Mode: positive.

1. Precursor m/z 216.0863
44.050 (11, C2H6N+), 55.044 (12), 69.034 (12, C4H5O+), 69.070 (9, C5H9+), 71.037 (9), 81.033 (20, C5H5O+), 82.065 (15, C5H8N+), 96.079 (15), 97.029 (100, C5H5O2+), 98.058 (7), 99.032 (13), 112.040 (71, C5H6NO2+), 112.072 (12), 114.093 (8), 122.060 (50, C7H8NO+), 140.067 (15), 143.057 (37), 170.078 (21)
Call: Composition C9H14NO5+; not identified further. Estimated probability 0.98. Observed at 36.9 min.

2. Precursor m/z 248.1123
58.064 (8, C3H8N+ dimethyliminium), 58.079 (2), 59.073 (4), 60.080 (21, C3H10N+ protonated trimethylamine), 81.031 (1), 85.006 (7), 85.028 (100, C4H5O2+ acylcarnitine marker), 124.085 (7), 124.113 (1), 134.095 (5), 144.101 (10, C7H14NO2+ (piece *C(CC(=O)[O-])C[N+](C)(C)C)), 149.016 (6), 201.022 (4), 204.122 (16, C9H18NO4+), 248.113 (13, C10H18NO6+ precursor)
Call: [M+H]+ of Malonylcarnitine (C10H17NO6); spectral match. C[N+](C)(C)CC(CC(=O)[O-])OC(=O)CC(=O)O Regioisomers cannot be ruled out by MS2. Class: Lipids and lipid-like molecules > Fatty Acyls. Observed at 38.2 min.

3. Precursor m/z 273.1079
68.049 (17, C4H6N+), 81.033 (70, C5H5O+), 84.045 (36, C4H6NO+), 86.060 (31, C4H8NO+), 93.071 (14), 96.044 (13, C5H6NO+), 97.028 (100, C5H5O2+), 109.029 (19, C6H5O2+), 114.055 (23, C5H8NO2+), 130.050 (69, C5H8NO3+), 134.059 (23, C8H8NO+), 148.076 (20, C9H10NO+), 149.069 (14), 162.054 (74, C9H8NO2+), 164.070 (24, C9H10NO2+), 192.066 (17, C10H10NO3+), 208.060 (100, C10H10NO4+), 209.091 (16)
Call: Composition C11H17N2O6+; not identified further. Class: Carboxylic acids and derivatives. Estimated probability 0.99. Observed at 39.4 min.

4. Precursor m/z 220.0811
41.039 (100, C3H5+), 44.050 (23, C2H6N+), 56.050 (44, C3H6N+), 60.044 (51, C2H6NO+), 69.030 (23), 70.029 (25, C3H4NO+), 70.064 (23), 83.013 (30, C4H3O2+), 88.039 (86, C3H6NO2+), 97.028 (85, C5H5O2+), 100.036 (25), 112.039 (68, C5H6NO2+), 117.058 (33), 118.066 (44), 122.100 (29), 138.057 (54), 156.064 (23), 202.071 (25, C8H12NO5+)
Call: Best ion formula, uncertain: C8H14NO6+. Estimated probability 0.68. Observed at 39.8 min.

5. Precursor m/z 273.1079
41.039 (14, C3H5+), 81.033 (22, C5H5O+), 84.045 (50, C4H6NO+), 85.028 (20, C4H5O2+), 94.029 (15, C5H4NO+), 95.049 (17, C6H7O+), 97.028 (100, C5H5O2+), 109.029 (12, C6H5O2+), 130.050 (74, C5H8NO3+), 134.059 (42, C8H8NO+), 136.073 (13), 142.048 (13), 148.074 (12), 162.056 (37, C9H8NO2+), 176.070 (15, C10H10NO2+), 192.066 (24, C10H10NO3+), 208.058 (72), 209.092 (22, C10H13N2O3+)
Call: Composition C11H17N2O6+; not identified further. Estimated probability 0.99. Observed at 39.9 min.

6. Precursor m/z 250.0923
43.017 (18, C2H3O+), 56.049 (13, C3H6N+), 57.071 (33, C4H9+), 84.044 (17, C4H6NO+), 87.031 (16), 90.056 (24), 97.028 (100, C5H5O2+), 98.060 (31, C5H8NO+), 99.045 (17), 106.049 (16, C3H8NO3+), 112.037 (13), 127.039 (16, C6H7O3+), 130.052 (63), 161.068 (14), 172.059 (12), 184.062 (63), 185.058 (15), 232.082 (32, C9H14NO6+)
Call: Composition C9H16NO7+; not identified further. Estimated probability 0.98. Observed at 40.1 min.
Candidates, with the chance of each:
  0.09 Neuraminic acid, NC1C(O)CC(O)(C(=O)O)OC1C(O)C(O)CO as [M+H-H2O]+
  0.04 O=C1NC2C(OC1CO)OC(CO)C(O)C2O as [M+H]+
  0.04 5-Adgha, CC(=O)NC(C(O)CO)C(O)CC(=O)C(=O)O as [M+H]+
  0.83 not listed

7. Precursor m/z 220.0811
41.039 (8, C3H5+), 44.050 (17, C2H6N+), 45.034 (10, C2H5O+), 56.050 (7, C3H6N+), 57.032 (10, C3H5O+), 57.070 (13, C4H9+), 69.035 (13), 70.028 (8, C3H4NO+), 72.044 (12, C3H6NO+), 85.053 (7), 86.024 (10, C3H4NO2+), 88.039 (47, C3H6NO2+), 97.029 (100, C5H5O2+), 108.044 (17, C6H6NO+), 112.037 (10), 116.031 (12), 154.048 (9), 202.069 (20)
Call: Best ion formula, uncertain: C8H14NO6+. Estimated probability 0.66. Observed at 40.4 min.

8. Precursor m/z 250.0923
44.050 (24, C2H6N+), 57.032 (26), 60.045 (52, C2H6NO+), 84.044 (38, C4H6NO+), 88.039 (38, C3H6NO2+), 97.028 (100, C5H5O2+), 106.050 (21, C3H8NO3+), 115.039 (27, C5H7O3+), 118.053 (41), 120.046 (24), 130.049 (26, C5H8NO3+), 150.054 (28), 163.072 (31), 168.064 (23, C8H10NO3+), 184.059 (23), 204.083 (24), 232.080 (50, C9H14NO6+), 250.093 (34, C9H16NO7+ precursor)
Call: Composition C9H16NO7+; not identified further. Estimated probability 0.96. Observed at 40.6 min.
Candidates, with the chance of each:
  0.07 O=C1NC2C(OC1CO)OC(CO)C(O)C2O as [M+H]+
  0.06 5-acetamido-3,5-dideoxy-arabino-hept-2-ulopyranosonic acid, CC(=O)NC1C(O)CC(O)(C(=O)O)OC1CO as [M+H]+
  0.04 5-amino-4,6,7,8,9-pentahydroxy-2-oxononanoic acid, NC(C(O)CC(=O)C(=O)O)C(O)C(O)C(O)CO as [M+H-H2O]+
  0.83 not listed

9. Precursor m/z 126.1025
41.038 (13, C3H5+), 56.049 (8, C3H6N+), 80.048 (5), 81.044 (10, C4H5N2+), 82.065 (20, C5H8N+), 83.062 (14), 84.078 (4), 85.078 (8), 95.057 (6), 96.068 (100), 97.072 (11), 98.024 (9), 109.074 (56), 126.103 (56, C6H12N3+ precursor)
Call: Composition C6H12N3+; not identified further. Possibly formed in the source. Estimated probability 0.95. Observed at 41.3 min.

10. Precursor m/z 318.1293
81.033 (16, C5H5O+), 81.045 (11, C4H5N2+), 83.060 (8, C4H7N2+), 88.076 (9, C4H10NO+), 95.061 (21, C5H7N2+), 110.071 (30, C5H8N3+), 122.072 (9), 124.085 (7), 154.097 (7, C7H12N3O+), 155.126 (7), 156.077 (20, C6H10N3O2+), 190.097 (100, C10H12N3O+), 220.105 (12), 230.249 (10), 238.118 (37, C11H16N3O3+), 256.125 (17), 270.276 (14), 272.053 (11)
Call: Likely formula C12H19N3O7 ([M+H]+, ion C12H20N3O7+). Class: Carboxylic acids and derivatives. Estimated probability 0.92. Observed at 42.2 min.
Candidates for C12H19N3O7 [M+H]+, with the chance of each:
  0.07 <small>D</small>-Fructose-<small>L</small>-histidine, O=C(O)C(Cc1cnc[nH]1)NCC(=O)C(O)C(O)C(O)CO
  0.07 N-(1-Deoxy-1-fructosyl)histidine, O=C(O)C(Cc1c[nH]cn1)NCC1(O)OC(CO)C(O)C1O
  0.86 not listed

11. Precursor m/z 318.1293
81.034 (17, C5H5O+), 83.061 (13, C4H7N2+), 88.077 (6), 95.061 (12, C5H7N2+), 108.055 (7, C5H6N3+), 109.063 (7), 110.072 (16, C5H8N3+), 112.087 (10, C5H10N3+), 124.086 (15, C6H10N3+), 137.070 (6, C7H9N2O+), 156.075 (32), 190.097 (100, C10H12N3O+), 194.088 (7), 202.094 (6), 220.108 (10, C11H14N3O2+), 238.117 (56), 256.126 (15), 270.276 (8)
Call: Likely formula C12H19N3O7 ([M+H]+, ion C12H20N3O7+). Class: Carboxylic acids and derivatives. Estimated probability 0.95. Observed at 42.8 min.
Candidates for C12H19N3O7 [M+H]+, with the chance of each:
  0.19 <small>D</small>-Fructose-<small>L</small>-histidine, O=C(O)C(Cc1cnc[nH]1)NCC(=O)C(O)C(O)C(O)CO
  0.12 N-(1-Deoxy-1-fructosyl)histidine, O=C(O)C(Cc1c[nH]cn1)NCC1(O)OC(CO)C(O)C1O
  0.05 O=C(O)C(Cc1cnc[nH]1)NCC1(O)OCC(O)C(O)C1O
  0.64 not listed

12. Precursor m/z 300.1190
45.034 (100, C2H5O+), 68.048 (24), 81.045 (59, C4H5N2+), 81.070 (20, C6H9+), 89.059 (66, C4H9O2+), 95.059 (44), 100.074 (15), 108.054 (32), 110.098 (13), 133.085 (57, C6H13O3+), 133.100 (35), 156.072 (10), 190.098 (90, C10H12N3O+), 194.089 (16), 202.100 (12), 220.137 (29), 282.136 (28), 282.837 (22)
Call: Composition C12H18N3O6+; not identified further. This ion alone may not settle the call. Estimated probability 0.96. Observed at 42.9 min.

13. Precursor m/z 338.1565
70.065 (28, C4H8N+), 83.083 (7), 110.060 (9, C6H8NO+), 113.071 (22, C5H9N2O+), 114.057 (11), 135.116 (7), 159.076 (32, C6H11N2O3+), 162.080 (7), 175.120 (9), 194.083 (10), 237.086 (100, C11H13N2O4+), 239.102 (7, C11H15N2O4+), 254.113 (28, C11H16N3O4+), 267.095 (24), 268.100 (9), 285.106 (35, C12H17N2O6+), 286.109 (6), 303.117 (19, C12H19N2O7+)
Call: Likely formula C12H23N3O8 ([M+H]+, ion C12H24N3O8+). Estimated probability 0.94. Observed at 43.1 min.
Candidates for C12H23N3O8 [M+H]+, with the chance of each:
  0.12 NC(=O)NCCCC(NCC(=O)C(O)C(O)C(O)CO)C(=O)O (in silico)
  0.03 NC(=O)NCCCC(NCC1(O)OC(CO)C(O)C1O)C(=O)O (in silico)
  0.85 not listed

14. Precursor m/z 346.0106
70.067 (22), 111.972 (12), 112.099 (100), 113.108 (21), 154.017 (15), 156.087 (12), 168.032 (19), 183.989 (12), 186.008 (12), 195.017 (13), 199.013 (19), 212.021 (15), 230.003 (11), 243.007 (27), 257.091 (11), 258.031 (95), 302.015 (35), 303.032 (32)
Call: No annotation. Observed at 43.2 min.

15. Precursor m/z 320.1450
70.064 (19), 97.027 (11, C3H3N3O+•), 112.111 (9, C7H14N+), 113.071 (30, C5H9N2O+), 114.072 (9), 115.087 (13, C5H11N2O+), 122.023 (20, C6H4NO2+), 125.070 (16, C6H9N2O+), 144.915 (12), 159.075 (29, C6H11N2O3+), 176.100 (13), 182.081 (9, C9H12NO3+), 193.096 (16, C10H13N2O2+), 237.086 (100, C11H13N2O4+), 254.112 (10), 257.112 (17, C11H17N2O5+), 267.098 (35, C12H15N2O5+), 285.109 (27, C12H17N2O6+)
Call: Composition C12H22N3O7+; not identified further. Estimated probability 0.99. Observed at 43.3 min.

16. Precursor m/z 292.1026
45.035 (52), 59.038 (35), 83.013 (31, C4H3O2+), 84.044 (43, C4H6NO+), 85.028 (32, C4H5O2+), 97.028 (81, C5H5O2+), 102.055 (48, C4H8NO2+), 114.053 (31), 130.049 (51), 142.052 (36), 150.054 (32, C8H8NO2+), 161.068 (40), 180.065 (33, C9H10NO3+), 198.075 (33, C9H12NO4+), 208.060 (68, C10H10NO4+), 226.069 (100), 246.095 (69), 274.090 (50)
Call: Composition C11H18NO8+; not identified further. Estimated probability 0.99. Observed at 43.4 min.
Candidates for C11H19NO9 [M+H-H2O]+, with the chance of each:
  0.14 O=C(O)CCC(NCC(=O)C(O)C(O)C(O)CO)C(=O)O
  0.86 not listed

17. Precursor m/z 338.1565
57.069 (10, C4H9+), 69.070 (9, C5H9+), 71.085 (10, C5H11+), 83.087 (12), 85.029 (10), 107.084 (9), 113.070 (13, C5H9N2O+), 114.054 (13, C5H8NO2+), 159.075 (28), 176.104 (10, C6H14N3O3+), 211.105 (9), 237.086 (100, C11H13N2O4+), 254.112 (40, C11H16N3O4+), 267.097 (39, C12H15N2O5+), 285.106 (33), 296.150 (13), 303.117 (32), 303.303 (9)
Call: Likely formula C12H23N3O8 ([M+H]+, ion C12H24N3O8+). Estimated probability 0.94. Observed at 43.6 min.
Candidates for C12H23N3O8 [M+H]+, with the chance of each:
  0.12 NC(=O)NCCCC(NCC(=O)C(O)C(O)C(O)CO)C(=O)O (in silico)
  0.03 NC(=O)NCCCC(NCC1(O)OC(CO)C(O)C1O)C(=O)O (in silico)
  0.85 not listed

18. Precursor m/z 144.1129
43.019 (22), 43.029 (47), 55.055 (31, C4H7+), 55.077 (2), 56.943 (14), 57.034 (29, C3H5O+), 57.069 (33, C4H9+), 60.056 (32), 67.055 (49, C5H7+), 70.066 (14), 70.074 (8), 70.098 (1), 84.082 (82, C5H10N+), 85.064 (100, C5H9O+), 144.113 (11, C6H14N3O+ precursor)
Call: Likely formula C6H13N3O ([M+H]+, ion C6H14N3O+). Estimated probability 0.94. Observed at 43.8 min.

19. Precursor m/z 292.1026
69.034 (19, C4H5O+), 81.035 (24), 84.044 (82, C4H6NO+), 97.029 (100, C5H5O2+), 102.055 (26, C4H8NO2+), 114.054 (41, C5H8NO2+), 130.050 (49, C5H8NO3+), 142.049 (37, C6H8NO3+), 143.058 (25), 148.061 (45, C5H10NO4+), 160.058 (21), 208.060 (39, C10H10NO4+), 210.076 (30, C10H12NO4+), 226.071 (71, C10H12NO5+), 228.087 (19, C10H14NO5+), 246.096 (23, C10H16NO6+), 274.092 (27, C11H16NO7+), 292.100 (21, C11H18NO8+ precursor)
Call: Composition C11H18NO8+; not identified further. Class: Carboxylic acids and derivatives. Estimated probability 1.00. Observed at 43.9 min.

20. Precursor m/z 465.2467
84.080 (14, C5H10N+), 120.080 (33, C8H10N+), 129.102 (9, C6H13N2O+), 139.086 (3, C7H11N2O+), 147.112 (20, C6H15N2O2+), 165.102 (4, C9H13N2O+), 172.071 (19, C6H10N3O3+), 238.118 (5, C11H16N3O3+), 280.005 (4), 281.983 (3), 294.180 (14), 301.129 (5, C15H17N4O3+), 319.135 (17, C10H19N6O6+), 351.201 (3, C17H27N4O4+), 385.278 (4), 403.195 (4, C20H27N4O5+), 448.218 (19, C21H30N5O6+), 465.244 (100, C21H33N6O6+ precursor)
Call: Likely formula C21H32N6O6 ([M+H]+, ion C21H33N6O6+). Class: Polypeptides. Estimated probability 0.96. Observed at 44.0 min.
Candidates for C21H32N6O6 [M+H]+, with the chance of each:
  0.21 NCCCCC(NC(=O)C(Cc1ccccc1)NC(=O)CNC(=O)C(N)CC(N)=O)C(=O)O (in silico)
  0.79 not listed

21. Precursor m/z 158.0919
43.018 (13, C2H3O+), 43.055 (20, C3H7+), 58.065 (18, C3H8N+), 70.065 (100, C4H8N+), 70.092 (3), 81.033 (20, C5H5O+), 82.945 (1), 112.087 (58, C5H10N3+), 112.124 (1), 113.069 (7), 141.063 (10), 158.094 (26, C6H12N3O2+ precursor)
Call: Likely formula C6H11N3O2 ([M+H]+, ion C6H12N3O2+). Class: Carboxylic acids and derivatives. Estimated probability 0.93. Observed at 44.8 min.
Candidates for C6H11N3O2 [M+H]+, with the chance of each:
  0.30 2-amino-5-(cyanoamino)pentanoic acid, N#CNCCCC(N)C(=O)O
  0.23 NC1=NCCCC(C(=O)O)N1
  0.04 2-amino-2-(propyliminomethylimino)acetic acid, CCCN=CN=C(N)C(=O)O
  0.43 not listed

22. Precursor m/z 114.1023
43.030 (26), 43.055 (19), 44.049 (100, C2H6N+), 55.030 (87, C2H3N2+), 55.055 (76, C4H7+), 70.063 (16), 72.081 (76, C4H10N+), 72.939 (18), 96.061 (5), 97.077 (71, C5H9N2+), 114.102 (24, C5H12N3+ precursor)
Call: Likely formula C5H11N3 ([M+H]+, ion C5H12N3+). Estimated probability 0.86. Observed at 45.1 min.
Candidates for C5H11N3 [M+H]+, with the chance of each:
  0.45 pyrrolidine-1-carboximidamide, N=C(N)N1CCCC1
  0.04 4,5,6,7-tetrahydro-1H-1,3-diazepin-2-amine, NC1=NCCCCN1
  0.51 not listed

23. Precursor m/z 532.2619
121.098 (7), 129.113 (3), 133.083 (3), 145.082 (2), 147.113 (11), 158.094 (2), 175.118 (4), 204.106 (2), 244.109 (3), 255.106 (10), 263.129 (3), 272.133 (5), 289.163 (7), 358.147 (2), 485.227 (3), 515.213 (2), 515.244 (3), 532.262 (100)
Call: Unassigned. Observed at 46.4 min.

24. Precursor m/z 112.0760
41.039 (72, C3H5+), 42.035 (36, C2H4N+), 55.020 (6), 55.053 (4, C4H7+), 56.050 (100, C3H6N+), 67.054 (73, C5H7+), 68.049 (14, C4H6N+), 82.065 (6, C5H8N+), 84.044 (2), 84.081 (93, C5H10N+), 84.109 (4), 94.065 (14, C6H8N+), 95.023 (13), 112.075 (60, C6H10NO+ precursor)
Call: Composition C6H10NO+; not identified further. Estimated probability 1.00. Observed at 47.2 min.

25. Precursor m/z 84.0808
41.039 (6, C3H5+), 42.034 (5, C2H4N+), 43.042 (2), 55.055 (14, C4H7+), 56.050 (100, C3H6N+), 57.071 (1), 67.054 (5, C5H7+), 68.050 (2), 69.058 (6), 82.065 (2), 84.081 (58, C5H10N+ precursor)
Call: Likely formula C5H9N ([M+H]+, ion C5H10N+). Estimated probability 0.79. Observed at 47.3 min.

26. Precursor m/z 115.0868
43.056 (21), 70.065 (100, C4H8N+), 97.079 (9), 115.083 (13)
Call: Composition C5H11N2O+; not identified further. Class: Carboxylic acids and derivatives. Estimated probability 1.00. Observed at 47.9 min.
Candidates, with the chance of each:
  0.22 3-aminopiperidin-2-one, NC1CCCNC1=O as [M+H]+
  0.16 Ornithine, NCCCC(N)C(=O)O as [M+H-H2O]+
  0.04 prolinamide, NC(=O)C1CCCN1 as [M+H]+
  0.58 not listed

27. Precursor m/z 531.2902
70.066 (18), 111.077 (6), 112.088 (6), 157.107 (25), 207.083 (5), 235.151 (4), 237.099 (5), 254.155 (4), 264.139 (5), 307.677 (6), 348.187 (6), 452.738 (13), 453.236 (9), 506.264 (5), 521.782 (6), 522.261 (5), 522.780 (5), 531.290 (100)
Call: No annotation. Observed at 50.7 min.

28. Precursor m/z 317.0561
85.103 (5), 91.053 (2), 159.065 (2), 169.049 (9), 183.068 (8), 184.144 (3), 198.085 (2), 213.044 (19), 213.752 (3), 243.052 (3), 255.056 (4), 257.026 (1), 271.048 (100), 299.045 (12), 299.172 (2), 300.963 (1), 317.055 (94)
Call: Unknown. Observed at 54.3 min.

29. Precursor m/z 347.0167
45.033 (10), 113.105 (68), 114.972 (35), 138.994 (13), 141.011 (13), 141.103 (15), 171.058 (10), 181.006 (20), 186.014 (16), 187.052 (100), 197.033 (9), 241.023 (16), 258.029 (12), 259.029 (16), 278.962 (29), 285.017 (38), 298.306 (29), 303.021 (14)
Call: Unknown. Observed at 55.6 min.

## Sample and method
Organism: Homo sapiens
MS platform: 6545 Q-TOF LC/MS
This injection: dose: 15 uL injection
Project: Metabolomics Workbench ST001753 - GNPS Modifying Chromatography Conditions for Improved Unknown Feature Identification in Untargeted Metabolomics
